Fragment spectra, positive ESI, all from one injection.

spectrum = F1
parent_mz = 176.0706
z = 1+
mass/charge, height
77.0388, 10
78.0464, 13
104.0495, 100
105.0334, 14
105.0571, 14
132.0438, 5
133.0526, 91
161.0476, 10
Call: C10H10NO2+; most likely C10H9NO2 as [M+H]+. No structure assigned. Confidence 0.99. Retention time: 2.2 min.
Assigned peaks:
161.0476 C9H7NO2+•
133.0526 C8H7NO+•
132.0438 C8H6NO+ (C2H4O lost)
105.0571 C7H7N+•
105.0334 C7H5O+ (C3H5NO lost)
104.0495 C7H6N+ (C3H4O2 lost)
78.0464 C6H6+•
77.0388 C6H5+ (C4H5NO2 lost)

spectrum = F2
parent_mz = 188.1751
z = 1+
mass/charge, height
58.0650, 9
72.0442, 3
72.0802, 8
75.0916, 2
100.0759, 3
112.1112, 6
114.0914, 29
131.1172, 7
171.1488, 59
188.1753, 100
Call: [M+H]+, C9H21N3O, CC(O)=NCCCCNCCCN, N8-Acetylspermidine [level 2]. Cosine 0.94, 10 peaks. Retention time: 0.9 min.
Assigned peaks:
188.1753 C9H22N3O+ precursor
171.1488 C9H19N2O+ (NH3 lost)
131.1172 C6H15N2O+ (C3H7N lost)
114.0914 C6H12NO+ (C3H10N2 lost)
112.1112 C7H14N+ (C2H8N2O lost)
100.0759 C5H10NO+ (C4H12N2 lost)
72.0802 C4H10N+
72.0442 C3H6NO+
58.0650 C3H8N+

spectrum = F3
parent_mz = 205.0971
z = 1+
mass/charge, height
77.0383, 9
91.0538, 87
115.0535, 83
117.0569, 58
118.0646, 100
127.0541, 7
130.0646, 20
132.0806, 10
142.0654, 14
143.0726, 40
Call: Putatively Tryptophan (C11H12N2O2, [M+H]+): c1ccc2[nH]cc(CC(N)C(=O)O)c2c1. Retention time: 2.0 min.
Assigned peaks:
143.0726 C10H9N+•
142.0654 C10H8N+ (CH5NO2 lost)
132.0806 C9H10N+ (C2H3NO2 lost)
130.0646 C9H8N+ indolylmethyl (quinolinium)
127.0541 C10H7+ (CH6N2O2 lost)
118.0646 C8H8N+ (C3H5NO2 lost)
117.0569 C8H7N+•
115.0535 C9H7+ (C2H6N2O2 lost)
91.0538 C7H7+

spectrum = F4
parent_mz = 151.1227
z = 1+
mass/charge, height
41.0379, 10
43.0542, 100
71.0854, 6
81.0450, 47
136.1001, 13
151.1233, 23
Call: The ion is C9H15N2+. Confidence 0.96. Retention time: 1.6 min.
Possible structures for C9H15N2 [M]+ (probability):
1-pentylpyridazin-1-ium, CCCCC[n+]1ccccn1, p=18%
1-pentylpyrazin-1-ium, CCCCC[n+]1ccncc1, p=17%
1-(3-methylbutyl)pyrazin-1-ium, CC(C)CC[n+]1ccncc1, p=9%
1-pentylpyrimidin-1-ium, CCCCC[n+]1cccnc1, p=5%
something else, p=51%
Assigned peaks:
151.1233 C9H15N2+ precursor
136.1001 C8H12N2+•
81.0450 C4H5N2+ (C5H10 lost)
71.0854 C5H11+ (C4H4N2 lost)
43.0542 C3H7+
41.0379 C3H5+

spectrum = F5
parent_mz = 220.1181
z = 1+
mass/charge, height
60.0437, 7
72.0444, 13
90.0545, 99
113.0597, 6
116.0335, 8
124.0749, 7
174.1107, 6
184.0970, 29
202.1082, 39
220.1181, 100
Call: Level 2: pantothenic acid | C9H17NO5 | [M+H]+ | CC(C)(CO)C(O)C(=O)NCCC(=O)O. Retention time: 1.5 min.
Assigned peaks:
220.1181 C9H18NO5+ precursor
184.0970 C9H14NO3+ (2 H2O lost)
124.0749 C7H10NO+ (C2H8O4 lost)
116.0335 C4H6NO3+
113.0597 C6H9O2+
90.0545 C3H8NO2+
72.0444 C3H6NO+

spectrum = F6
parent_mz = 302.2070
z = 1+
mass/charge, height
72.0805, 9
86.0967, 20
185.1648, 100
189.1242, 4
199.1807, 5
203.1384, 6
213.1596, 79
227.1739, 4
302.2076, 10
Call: C14H28N3O4+; most likely C14H27N3O4 as [M+H]+. No structure assigned. Confidence 0.96. Retention time: 1.7 min.
Assigned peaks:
302.2076 C14H28N3O4+ precursor
213.1596 C11H21N2O2+ (C3H7NO2 lost)
203.1384 C9H19N2O3+ (C5H9NO lost)
199.1807 C11H23N2O+
185.1648 C10H21N2O+
86.0967 C5H12N+
72.0805 C4H10N+

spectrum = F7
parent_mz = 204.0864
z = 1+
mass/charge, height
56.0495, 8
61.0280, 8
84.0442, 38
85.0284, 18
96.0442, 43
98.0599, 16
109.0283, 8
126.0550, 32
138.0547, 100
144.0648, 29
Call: The ion is C8H14NO5+. Confidence 1.00. Retention time: 1.4 min.
Assigned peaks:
144.0648 C6H10NO3+ (C2H4O2 lost)
138.0547 C7H8NO2+ (CH6O3 lost)
126.0550 C6H8NO2+ (C2H6O3 lost)
109.0283 C6H5O2+ (C2H9NO3 lost)
98.0599 C5H8NO+
96.0442 C5H6NO+
85.0284 C4H5O2+
84.0442 C4H6NO+
61.0280 C2H5O2+
56.0495 C3H6N+

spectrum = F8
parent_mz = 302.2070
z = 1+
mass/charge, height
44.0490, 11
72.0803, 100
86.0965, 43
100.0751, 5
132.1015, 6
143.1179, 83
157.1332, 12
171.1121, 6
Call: C14H28N3O4+; most likely C14H27N3O4 as [M+H]+. No structure assigned. Confidence 0.98. Retention time: 2.3 min.
Possible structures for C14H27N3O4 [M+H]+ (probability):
Ala-Val-Ile, CCC(C)C(NC(=O)C(NC(=O)C(C)N)C(C)C)C(=O)O, p=17%
Ala-Val-Leu, CC(C)CC(NC(=O)C(NC(=O)C(C)N)C(C)C)C(=O)O, p=12%
something else, p=71%
Assigned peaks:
171.1121 C8H15N2O2+
157.1332 C8H17N2O+
143.1179 C7H15N2O+
132.1015 C6H14NO2+
100.0751 C5H10NO+
86.0965 C5H12N+
72.0803 C4H10N+
44.0490 C2H6N+

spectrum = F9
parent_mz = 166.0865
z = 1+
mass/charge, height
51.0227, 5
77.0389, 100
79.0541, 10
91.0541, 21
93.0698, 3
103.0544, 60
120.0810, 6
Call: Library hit: Phenylalanine; C9H11NO2; [M+H]+; NC(Cc1ccccc1)C(=O)O. Retention time: 1.5 min.
Assigned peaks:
120.0810 C8H10N+ phenylalanine immonium
103.0544 C8H7+ (CH5NO2 lost)
93.0698 C7H9+ (C2H3NO2 lost)
91.0541 C7H7+ benzyl/tropylium
79.0541 C6H7+ (C3H5NO2 lost)
77.0389 C6H5+ phenyl
51.0227 C4H3+

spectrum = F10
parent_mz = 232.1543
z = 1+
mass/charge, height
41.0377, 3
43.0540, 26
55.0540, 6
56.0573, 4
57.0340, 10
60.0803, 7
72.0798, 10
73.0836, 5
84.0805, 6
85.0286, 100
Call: The ion is C11H22NO4+. Class: Fatty Acyls. Confidence 1.00. Retention time: 1.9 min.
Assigned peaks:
85.0286 C4H5O2+
84.0805 C5H10N+
72.0798 C4H10N+
60.0803 C3H10N+
57.0340 C3H5O+
55.0540 C4H7+
43.0540 C3H7+

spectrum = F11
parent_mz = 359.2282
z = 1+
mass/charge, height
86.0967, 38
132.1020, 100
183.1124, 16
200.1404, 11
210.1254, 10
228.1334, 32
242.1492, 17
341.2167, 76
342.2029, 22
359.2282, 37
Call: C16H31N4O5+; most likely C16H30N4O5 as [M+H]+. No structure assigned. Confidence 0.95. Retention time: 2.2 min.
Assigned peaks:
359.2282 C16H31N4O5+ precursor
342.2029 C16H28N3O5+ (NH3 lost)
341.2167 C16H29N4O4+ (H2O lost)
242.1492 C11H20N3O3+
228.1334 C10H18N3O3+
183.1124 C9H15N2O2+
132.1020 C6H14NO2+
86.0967 C5H12N+

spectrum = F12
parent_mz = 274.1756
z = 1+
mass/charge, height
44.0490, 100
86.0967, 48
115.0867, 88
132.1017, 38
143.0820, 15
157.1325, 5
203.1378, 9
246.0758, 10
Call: C12H24N3O4+; most likely C12H23N3O4 as [M+H]+. No structure assigned. Confidence 0.99. Retention time: 1.8 min.
Possible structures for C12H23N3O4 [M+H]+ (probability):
Ala-Ala-Leu, CC(C)CC(NC(=O)C(C)NC(=O)C(C)N)C(=O)O, p=17%
something else, p=83%
Assigned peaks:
157.1325 C8H17N2O+
143.0820 C6H11N2O2+
132.1017 C6H14NO2+
115.0867 C5H11N2O+
86.0967 C5H12N+
44.0490 C2H6N+

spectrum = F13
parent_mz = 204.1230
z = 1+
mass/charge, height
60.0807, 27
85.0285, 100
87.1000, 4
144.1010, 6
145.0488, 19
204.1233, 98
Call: The ion is C9H18NO4+. Class: Carboxylic acids and derivatives. Confidence 1.00. Retention time: 1.3 min.
Assigned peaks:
204.1233 C9H18NO4+ precursor
145.0488 C6H9O4+ (C3H9N lost)
144.1010 C7H14NO2+ (C2H4O2 lost)
85.0285 C4H5O2+
60.0807 C3H10N+

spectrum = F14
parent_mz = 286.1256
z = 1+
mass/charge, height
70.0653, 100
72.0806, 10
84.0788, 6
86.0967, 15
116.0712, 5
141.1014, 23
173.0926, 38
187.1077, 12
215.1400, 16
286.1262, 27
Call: C11H21NNaO6+; most likely C11H21NO6 as [M+Na]+. No structure assigned. Class: Organooxygen compounds. This ion alone may not settle the call. Confidence 0.92. Retention time: 1.5 min.
Assigned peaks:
286.1262 C11H21NNaO6+ precursor
116.0712 C5H10NO2+
86.0967 C5H12N+
72.0806 C4H10N+
70.0653 C4H8N+

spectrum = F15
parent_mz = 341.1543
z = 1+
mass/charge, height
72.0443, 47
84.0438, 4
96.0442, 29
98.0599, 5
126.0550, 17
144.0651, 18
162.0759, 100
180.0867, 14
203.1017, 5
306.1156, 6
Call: C12H25N2O9+; most likely C12H24N2O9 as [M+H]+. No structure assigned. Class: Organooxygen compounds. Confidence 1.00. Retention time: 0.9 min.
Possible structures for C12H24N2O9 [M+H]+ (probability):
Glycan Chitobiose, NC1C(OC2C(CO)OC(O)C(N)C2O)OC(CO)C(O)C1O, p=30%
beta-GlcpN-(1->3)-GlcpN, NC1C(OC2C(N)C(O)OC(CO)C2O)OC(CO)C(O)C1O, p=8%
lactosediamine, NC(C=O)C(O)C(OC1OC(CO)C(O)C(O)C1N)C(O)CO, p=6%
NC1C(OC2OC(CO)C(O)C(O)C2N)OC(CO)C(O)C1O, p=4%
NC1C(OC2C(O)CC(N)(O)OC2CO)OC(CO)C(O)C1O, p=4%
something else, p=48%
Assigned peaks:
203.1017 C8H15N2O4+
180.0867 C6H14NO5+
162.0759 C6H12NO4+
144.0651 C6H10NO3+
126.0550 C6H8NO2+
98.0599 C5H8NO+
96.0442 C5H6NO+
84.0438 C4H6NO+
72.0443 C3H6NO+

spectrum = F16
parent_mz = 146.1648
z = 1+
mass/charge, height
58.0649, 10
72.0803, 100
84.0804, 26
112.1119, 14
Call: [M+H]+ of C7H19N3: spermidine, NCCCCNCCCN. Class: Organonitrogen compounds. Confidence 0.94. Retention time: 1.0 min.
Possible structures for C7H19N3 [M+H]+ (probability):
spermidine, NCCCCNCCCN, p=94%
something else, p=6%
Assigned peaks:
72.0803 C4H10N+ (C3H10N2 lost)
58.0649 C3H8N+ (C4H12N2 lost)

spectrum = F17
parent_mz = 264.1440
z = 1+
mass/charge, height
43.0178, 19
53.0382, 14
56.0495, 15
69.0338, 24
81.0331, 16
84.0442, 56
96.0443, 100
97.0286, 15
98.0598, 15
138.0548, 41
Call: C11H22NO6+; most likely C11H21NO6 as [M+H]+. No structure assigned. Class: Organooxygen compounds. Confidence 0.99. Retention time: 1.4 min.
Possible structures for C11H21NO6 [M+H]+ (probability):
CC(=O)NC1C(OC(C)C)OC(CO)C(O)C1O, p=11%
CCCOC1OC(CO)C(O)C(O)C1NC(C)=O, p=7%
CC(=O)NC1C(O)OC(CO)C(O)C1OC(C)C, p=4%
something else, p=78%
Assigned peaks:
138.0548 C7H8NO2+
98.0598 C5H8NO+
97.0286 C5H5O2+
96.0443 C5H6NO+
84.0442 C4H6NO+
81.0331 C5H5O+
69.0338 C4H5O+
56.0495 C3H6N+
53.0382 C4H5+
43.0178 C2H3O+

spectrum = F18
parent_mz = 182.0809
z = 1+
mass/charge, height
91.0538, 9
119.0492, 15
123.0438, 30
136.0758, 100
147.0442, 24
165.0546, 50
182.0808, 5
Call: Neutral formula C9H11NO3 ([M+H]+); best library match Tyrosine, SMILES NC(Cc1ccc(O)cc1)C(=O)O. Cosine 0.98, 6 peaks. Retention time: 1.3 min.
Assigned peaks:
182.0808 C9H12NO3+ precursor
165.0546 C9H9O3+ (NH3 lost)
147.0442 C9H7O2+ (H2O + NH3 lost)
136.0758 C8H10NO+ (CH2O2 lost)
123.0438 C7H7O2+ (C2H5NO lost)
119.0492 C8H7O+ (CH5NO2 lost)
91.0538 C7H7+ (C2H5NO3 lost)

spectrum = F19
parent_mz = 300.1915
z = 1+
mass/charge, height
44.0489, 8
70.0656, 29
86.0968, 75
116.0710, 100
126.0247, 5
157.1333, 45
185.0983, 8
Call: C14H26N3O4+; most likely C14H25N3O4 as [M+H]+. No structure assigned. Class: Carboxylic acids and derivatives. Confidence 0.99. Retention time: 2.1 min.
Possible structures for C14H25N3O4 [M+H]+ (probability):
Ala-Ile-Pro, CCC(C)C(NC(=O)C(C)N)C(=O)N1CCCC1C(=O)O, p=11%
Ala-Leu-Pro, CC(C)CC(NC(=O)C(C)N)C(=O)N1CCCC1C(=O)O, p=9%
something else, p=80%
Assigned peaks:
157.1333 C8H17N2O+
116.0710 C5H10NO2+
86.0968 C5H12N+
70.0656 C4H8N+
44.0489 C2H6N+

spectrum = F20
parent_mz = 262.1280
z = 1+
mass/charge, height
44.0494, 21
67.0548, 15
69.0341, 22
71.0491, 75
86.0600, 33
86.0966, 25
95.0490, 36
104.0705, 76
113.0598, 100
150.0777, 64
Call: C11H20NO6+; most likely C11H19NO6 as [M+H]+. No structure assigned. Confidence 0.96. Retention time: 1.9 min.
Possible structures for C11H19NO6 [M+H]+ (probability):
CC(=CC(=O)N(O)CCCC(O)C(=O)O)CCO (in silico), p=16%
something else, p=84%
Assigned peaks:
113.0598 C6H9O2+
104.0705 C4H10NO2+
95.0490 C6H7O+
86.0966 C5H12N+
86.0600 C4H8NO+
71.0491 C4H7O+
69.0341 C4H5O+
67.0548 C5H7+
44.0494 C2H6N+

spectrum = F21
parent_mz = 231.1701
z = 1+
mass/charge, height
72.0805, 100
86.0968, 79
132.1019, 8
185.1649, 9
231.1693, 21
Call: ValylIsoleucine, C11H22N2O3, [M+H]+, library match (level 2). SMILES CCC(C)C(NC(=O)C(N)C(C)C)C(=O)O Regioisomers cannot be ruled out by MS2. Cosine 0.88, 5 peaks. Retention time: 1.7 min.
Assigned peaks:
231.1693 C11H23N2O3+ precursor
185.1649 C10H21N2O+ (CH2O2 lost)
132.1019 C6H14NO2+ (C5H9NO lost)
86.0968 C5H12N+
72.0805 C4H10N+

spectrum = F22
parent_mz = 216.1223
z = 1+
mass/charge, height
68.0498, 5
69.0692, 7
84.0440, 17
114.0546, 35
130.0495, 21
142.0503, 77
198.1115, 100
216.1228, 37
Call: C10H18NO4+; most likely C10H17NO4 as [M+H]+. No structure assigned. Confidence 0.99. Retention time: 1.7 min.
Possible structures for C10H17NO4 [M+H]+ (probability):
CC(C)(O)CCN1C(=O)CCC1C(=O)O, p=24%
1-(5-hydroxypentyl)-5-oxopyrrolidine-2-carboxylic acid, O=C(O)C1CCC(=O)N1CCCCCO, p=6%
something else, p=70%
Assigned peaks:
216.1228 C10H18NO4+ precursor
198.1115 C10H16NO3+ (H2O lost)
142.0503 C6H8NO3+ (C4H10O lost)
130.0495 C5H8NO3+ (C5H10O lost)
114.0546 C5H8NO2+
84.0440 C4H6NO+
69.0692 C5H9+
68.0498 C4H6N+

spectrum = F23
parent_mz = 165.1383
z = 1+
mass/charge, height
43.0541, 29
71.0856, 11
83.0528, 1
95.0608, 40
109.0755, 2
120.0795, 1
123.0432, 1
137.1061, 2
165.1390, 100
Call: The ion is C10H17N2+. Confidence 0.99. Retention time: 1.9 min.
Assigned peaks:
165.1390 C10H17N2+ precursor
109.0755 C6H9N2+ (C4H8 lost)
95.0608 C5H7N2+ (C5H10 lost)
71.0856 C5H11+ (C5H6N2 lost)
43.0541 C3H7+

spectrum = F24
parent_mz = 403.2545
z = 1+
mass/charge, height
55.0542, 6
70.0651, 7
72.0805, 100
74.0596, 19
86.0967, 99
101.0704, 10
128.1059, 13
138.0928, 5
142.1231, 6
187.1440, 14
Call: C18H35N4O6+; most likely C18H34N4O6 as [M+H]+. No structure assigned. Class: Polypeptides. Confidence 0.91. Retention time: 2.1 min.
Assigned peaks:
187.1440 C9H19N2O2+
142.1231 C8H16NO+
101.0704 C4H9N2O+
86.0967 C5H12N+
74.0596 C3H8NO+
72.0805 C4H10N+
70.0651 C4H8N+
55.0542 C4H7+

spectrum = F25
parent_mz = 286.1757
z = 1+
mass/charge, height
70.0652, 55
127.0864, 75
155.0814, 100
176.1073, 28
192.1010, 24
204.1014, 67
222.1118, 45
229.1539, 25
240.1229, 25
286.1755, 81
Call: C13H24N3O4+; most likely C13H23N3O4 as [M+H]+. No structure assigned. Class: Polypeptides. Confidence 1.00. Retention time: 2.0 min.
Assigned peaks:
286.1755 C13H24N3O4+ precursor
240.1229 C12H18NO4+ (CH6N2 lost)
229.1539 C11H21N2O3+ (C2H3NO lost)
222.1118 C12H16NO3+ (CH8N2O lost)
204.1014 C12H14NO2+ (CH10N2O2 lost)
192.1010 C11H14NO2+ (C2H10N2O2 lost)
176.1073 C11H14NO+
155.0814 C7H11N2O2+
127.0864 C6H11N2O+
70.0652 C4H8N+

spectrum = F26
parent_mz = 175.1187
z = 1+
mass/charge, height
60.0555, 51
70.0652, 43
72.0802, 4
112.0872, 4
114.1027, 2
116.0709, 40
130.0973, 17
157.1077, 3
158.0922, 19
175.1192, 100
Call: [M+H]+, C6H14N4O2, C(CCNC(=N)N)C(N)C(=O)O, Arginine [level 2]. Belongs to Organic acids and derivatives > Carboxylic acids and derivatives. Retention time: 1.0 min.
Assigned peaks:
175.1192 C6H15N4O2+ precursor
158.0922 C6H12N3O2+ (NH3 lost)
157.1077 C6H13N4O+ (H2O lost)
130.0973 C5H12N3O+ (CH3NO lost)
116.0709 C5H10NO2+ (CH5N3 lost)
114.1027 C5H12N3+ (CH3NO2 lost)
112.0872 C5H10N3+ (CH5NO2 lost)
72.0802 C4H10N+
70.0652 C4H8N+

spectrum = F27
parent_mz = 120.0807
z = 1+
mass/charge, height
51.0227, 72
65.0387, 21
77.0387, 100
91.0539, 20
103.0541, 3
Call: The ion is C8H10N+. Class: Benzene and substituted derivatives. Confidence 1.00. Retention time: 1.5 min.
Assigned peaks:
91.0539 C7H7+ (CH3N lost)
77.0387 C6H5+ (C2H5N lost)
65.0387 C5H5+ (C3H5N lost)
51.0227 C4H3+ (C4H7N lost)

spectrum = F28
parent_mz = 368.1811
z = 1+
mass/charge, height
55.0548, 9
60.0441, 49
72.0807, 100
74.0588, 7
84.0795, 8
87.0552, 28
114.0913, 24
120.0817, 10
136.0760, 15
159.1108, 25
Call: C17H26N3O6+; most likely C17H25N3O6 as [M+H]+. No structure assigned. Class: Polypeptides. Confidence 0.94. Retention time: 1.8 min.
Possible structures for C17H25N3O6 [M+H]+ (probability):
Ser-Val-Tyr, CC(C)C(NC(=O)C(N)CO)C(=O)NC(Cc1ccc(O)cc1)C(=O)O, p=46%
something else, p=54%
Assigned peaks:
136.0760 C8H10NO+
114.0913 C6H12NO+
87.0552 C3H7N2O+
72.0807 C4H10N+
60.0441 C2H6NO+
55.0548 C4H7+

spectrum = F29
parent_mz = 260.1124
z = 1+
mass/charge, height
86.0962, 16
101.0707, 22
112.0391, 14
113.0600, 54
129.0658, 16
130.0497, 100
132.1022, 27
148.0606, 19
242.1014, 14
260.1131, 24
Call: C11H18NO6+; most likely C11H17NO6 as [M+H]+. No structure assigned. Confidence 0.77. Retention time: 1.7 min.
Assigned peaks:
260.1131 C11H18NO6+ precursor
242.1014 C11H16NO5+ (H2O lost)
148.0606 C5H10NO4+
132.1022 C6H14NO2+
130.0497 C5H8NO3+
113.0600 C6H9O2+
112.0391 C5H6NO2+
86.0962 C5H12N+

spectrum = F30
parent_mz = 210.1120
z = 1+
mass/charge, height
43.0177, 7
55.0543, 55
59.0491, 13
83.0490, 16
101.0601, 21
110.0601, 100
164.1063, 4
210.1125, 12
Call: The ion is C11H16NO3+. Confidence 0.99. Retention time: 1.7 min.
Possible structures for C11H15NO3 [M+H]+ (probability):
5-(4-methyl-2-oxo-1-pyridinyl)pentanoic acid, Cc1ccn(CCCCC(=O)O)c(=O)c1, p=6%
5-(3-methyl-2-oxo-1-pyridinyl)pentanoic acid, Cc1cccn(CCCCC(=O)O)c1=O, p=4%
something else, p=90%
Assigned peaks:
210.1125 C11H16NO3+ precursor
164.1063 C10H14NO+ (CH2O2 lost)
110.0601 C6H8NO+
101.0601 C5H9O2+
83.0490 C5H7O+
59.0491 C3H7O+
55.0543 C4H7+
43.0177 C2H3O+

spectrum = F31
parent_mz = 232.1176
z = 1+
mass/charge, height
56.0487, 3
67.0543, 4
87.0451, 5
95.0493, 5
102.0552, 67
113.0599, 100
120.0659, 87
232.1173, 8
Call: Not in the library, but it fragments like Thr-C5:0 (CCCCC(=O)NC(C(=O)O)C(C)O) offset by +27.9949 = +CO. (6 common, 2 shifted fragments) That gives C10H17NO5 ([M+H]+). The link is tentative. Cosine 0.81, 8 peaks. Retention time: 2.1 min.
Assigned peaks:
232.1173 C10H18NO5+ precursor
120.0659 C4H10NO3+
113.0599 C6H9O2+
102.0552 C4H8NO2+
56.0487 C3H6N+

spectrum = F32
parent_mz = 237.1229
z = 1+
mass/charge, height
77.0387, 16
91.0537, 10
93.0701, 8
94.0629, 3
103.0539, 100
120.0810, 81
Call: C12H17N2O3+; most likely C12H16N2O3 as [M+H]+. No structure assigned. Class: Carboxylic acids and derivatives. Confidence 0.93. Retention time: 1.6 min.
Assigned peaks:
120.0810 C8H10N+
103.0539 C8H7+
93.0701 C7H9+
91.0537 C7H7+
77.0387 C6H5+

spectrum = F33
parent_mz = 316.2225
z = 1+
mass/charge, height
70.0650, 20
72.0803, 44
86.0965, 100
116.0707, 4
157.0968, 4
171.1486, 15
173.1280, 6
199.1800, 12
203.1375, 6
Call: C15H30N3O4+; most likely C15H29N3O4 as [M+H]+. No structure assigned. Confidence 0.97. Retention time: 2.1 min.
Assigned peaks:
199.1800 C11H23N2O+
173.1280 C8H17N2O2+
171.1486 C9H19N2O+
116.0707 C5H10NO2+
86.0965 C5H12N+
72.0803 C4H10N+
70.0650 C4H8N+

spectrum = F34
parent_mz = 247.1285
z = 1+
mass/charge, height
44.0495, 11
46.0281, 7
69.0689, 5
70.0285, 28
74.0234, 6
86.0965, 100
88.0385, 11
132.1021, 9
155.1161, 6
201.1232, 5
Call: C10H19N2O5+; most likely C10H18N2O5 as [M+H]+. No structure assigned. Confidence 0.94. Retention time: 1.7 min.
Possible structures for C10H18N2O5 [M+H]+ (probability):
beta-Aspartylleucine, CC(C)CC(NC(=O)CC(N)C(=O)O)C(=O)O, p=43%
Asp-Ile, CCC(C)C(NC(=O)C(N)CC(=O)O)C(=O)O, p=3%
something else, p=54%
Assigned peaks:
201.1232 C9H17N2O3+ (CH2O2 lost)
132.1021 C6H14NO2+
88.0385 C3H6NO2+
86.0965 C5H12N+
74.0234 C2H4NO2+
70.0285 C3H4NO+
69.0689 C5H9+
46.0281 CH4NO+
44.0495 C2H6N+

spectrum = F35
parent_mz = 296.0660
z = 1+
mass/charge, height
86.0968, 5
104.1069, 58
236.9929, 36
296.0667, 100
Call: [M+K]+ of C8H20NO6P: Glycero-3-phosphocholine, C[N+](C)(C)CCOP(=O)([O-])OCC(O)CO. Class: Glycerophospholipids. Confidence 0.95. Retention time: 1.0 min.
Possible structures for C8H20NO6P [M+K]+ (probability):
Glycero-3-phosphocholine, C[N+](C)(C)CCOP(=O)([O-])OCC(O)CO, p=95%
something else, p=5%
Assigned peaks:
296.0667 C8H20KNO6P+ precursor
236.9929 C5H11KO6P+ (C3H9N lost)
104.1069 C5H14NO+ choline
86.0968 C5H12N+

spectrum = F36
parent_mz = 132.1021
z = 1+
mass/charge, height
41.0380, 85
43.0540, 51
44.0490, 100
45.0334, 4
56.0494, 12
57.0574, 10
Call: C6H14NO2+; most likely C6H13NO2 as [M+H]+. No structure assigned. Class: Carboxylic acids and derivatives. Confidence 1.00. Retention time: 1.4 min.
Possible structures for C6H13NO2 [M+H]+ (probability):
Leucine, CC(C)CC(N)C(=O)O, p=40%
Isoleucine, CCC(C)C(N)C(=O)O, p=20%
something else, p=40%
Assigned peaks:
56.0494 C3H6N+ (C3H8O2 lost)
44.0490 C2H6N+ (C4H8O2 lost)
43.0540 C3H7+ (C3H7NO2 lost)
41.0380 C3H5+ (C3H9NO2 lost)

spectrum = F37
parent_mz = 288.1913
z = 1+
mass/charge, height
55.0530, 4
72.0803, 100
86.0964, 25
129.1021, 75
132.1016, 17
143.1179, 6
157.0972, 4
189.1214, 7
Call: C13H26N3O4+; most likely C13H25N3O4 as [M+H]+. No structure assigned. Class: Carboxylic acids and derivatives. Confidence 0.97. Retention time: 2.3 min.
Possible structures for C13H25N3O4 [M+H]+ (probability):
Gly-Val-Leu, CC(C)CC(NC(=O)C(NC(=O)CN)C(C)C)C(=O)O, p=32%
Gly-Val-Ile, CCC(C)C(NC(=O)C(NC(=O)CN)C(C)C)C(=O)O, p=7%
something else, p=61%
Assigned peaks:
143.1179 C7H15N2O+
132.1016 C6H14NO2+
129.1021 C6H13N2O+
86.0964 C5H12N+
72.0803 C4H10N+

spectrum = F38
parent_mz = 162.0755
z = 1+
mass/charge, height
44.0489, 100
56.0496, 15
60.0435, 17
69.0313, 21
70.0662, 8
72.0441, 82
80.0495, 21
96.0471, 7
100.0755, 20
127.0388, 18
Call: The ion is C6H12NO4+. Possibly formed in the source. Confidence 0.98. Retention time: 0.9 min.
Assigned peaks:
127.0388 C6H7O3+ (H2O + NH3 lost)
100.0755 C5H10NO+ (CH2O3 lost)
80.0495 C5H6N+ (CH6O4 lost)
72.0441 C3H6NO+ (C3H6O3 lost)
60.0435 C2H6NO+
56.0496 C3H6N+
44.0489 C2H6N+

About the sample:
Organism: Penicillium atrosanguineum
Instrument: 6545 Q-TOF LC/MS
Preparation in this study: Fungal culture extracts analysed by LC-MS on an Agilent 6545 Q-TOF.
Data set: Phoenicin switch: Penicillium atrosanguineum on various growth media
